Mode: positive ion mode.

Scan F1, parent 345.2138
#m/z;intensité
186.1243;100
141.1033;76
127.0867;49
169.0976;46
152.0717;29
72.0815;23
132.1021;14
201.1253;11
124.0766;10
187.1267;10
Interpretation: Likely formula C15H28N4O5 ([M+H]+, ion C15H29N4O5+). Confidence 0.96. Retention time: 2.3 min.
Ranked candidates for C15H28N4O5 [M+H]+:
  Asn-Val-Leu, CC(C)CC(NC(=O)C(NC(=O)C(N)CC(N)=O)C(C)C)C(=O)O, p=0.19
  Asn-Val-Ile, CCC(C)C(NC(=O)C(NC(=O)C(N)CC(N)=O)C(C)C)C(=O)O, p=0.05
  not listed, p=0.76
Fragment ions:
  72.0815 C4H10N+
  124.0766 C7H10NO+
  127.0867 C6H11N2O+
  132.1021 C6H14NO2+
  141.1033 C7H13N2O+
  152.0717 C8H10NO2+ (loss of C7H19N3O3)
  169.0976 C8H13N2O2+ (loss of C7H16N2O3)
  186.1243 C8H16N3O2+ (loss of C7H13NO3)

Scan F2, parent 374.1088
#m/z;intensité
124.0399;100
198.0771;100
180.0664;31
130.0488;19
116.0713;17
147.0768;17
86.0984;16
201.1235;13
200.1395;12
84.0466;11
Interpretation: The ion is C15H20NO10+. Confidence 0.91. Retention time: 0.5 min.
Fragment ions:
  116.0713 C5H10NO2+
  124.0399 C6H6NO2+
  180.0664 C9H10NO3+ (loss of C6H10O7)
  198.0771 C9H12NO4+ (loss of C6H8O6)

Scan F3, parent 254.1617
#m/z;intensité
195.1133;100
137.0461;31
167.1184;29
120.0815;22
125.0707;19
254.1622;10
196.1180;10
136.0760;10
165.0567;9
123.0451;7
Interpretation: Likely formula C11H19N5O2 ([M+H]+, ion C11H20N5O2+). Class: Carboxylic acids and derivatives. Confidence 0.91. Retention time: 0.4 min.
Ranked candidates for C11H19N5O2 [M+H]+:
  Verpacamide A, NC(N)=NCCCC1NC(=O)C2CCCN2C1=O, p=0.51
  not listed, p=0.49
Fragment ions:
  120.0815 C8H10N+ (loss of C3H10N4O2)
  123.0451 C7H7O2+ (loss of C4H13N5)
  125.0707 C6H9N2O+ (loss of C5H11N3O)
  136.0760 C8H10NO+ (loss of C3H10N4O)
  137.0461 C5H5N4O+ (loss of C6H15NO)
  167.1184 C9H15N2O+ (loss of C2H5N3O)
  195.1133 C10H15N2O2+ (loss of CH5N3)
  254.1622 precursor

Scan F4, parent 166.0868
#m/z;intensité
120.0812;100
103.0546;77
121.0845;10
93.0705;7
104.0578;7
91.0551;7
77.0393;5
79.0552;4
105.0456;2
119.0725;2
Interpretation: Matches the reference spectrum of Phenylalanine. Formula C9H11NO2, ion [M+H]+, structure NC(Cc1ccccc1)C(=O)O. Compound class: Carboxylic acids and derivatives. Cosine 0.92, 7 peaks. Retention time: 0.5 min.
Fragment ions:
  79.0552 C6H7+ (loss of C3H5NO2)
  91.0551 C7H7+ benzyl/tropylium
  93.0705 C7H9+ (loss of C2H3NO2)
  103.0546 C8H7+ (loss of CH5NO2)
  120.0812 C8H10N+ phenylalanine immonium

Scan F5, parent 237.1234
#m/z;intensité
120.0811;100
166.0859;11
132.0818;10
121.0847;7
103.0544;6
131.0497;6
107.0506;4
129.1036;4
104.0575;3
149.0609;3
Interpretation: Likely formula C12H16N2O3 ([M+H]+, ion C12H17N2O3+). Class: Carboxylic acids and derivatives. Confidence 0.95. Retention time: 0.9 min.
Ranked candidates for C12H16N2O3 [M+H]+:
  2-(ethylcarbamoylamino)-3-phenylpropanoic acid, CCNC(=O)NC(Cc1ccccc1)C(=O)O, p=0.14
  Ala-phe, CC(N)C(=O)NC(Cc1ccccc1)C(=O)O, p=0.11
  beta-Ala-Phe, NCCC(=O)NC(Cc1ccccc1)C(=O)O, p=0.05
  not listed, p=0.70
Fragment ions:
  103.0544 C8H7+ (loss of C4H10N2O3)
  120.0811 C8H10N+ (loss of C4H7NO3)
  131.0497 C9H7O+ (loss of C3H10N2O2)
  132.0818 C9H10N+ (loss of C3H7NO3)
  166.0859 C9H12NO2+ (loss of C3H5NO)

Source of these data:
Species: Mus musculus
Mass spectrometer: maXis
Sample: health: healthy; method: C18 reverse phase, positive ESI, Bruker maXis Impact; sex: male; extract: 50% methanol; time: day 0; material: feces; treatment: Salmonella infection
Title: SEED - Mouse Fecal Samples
Repository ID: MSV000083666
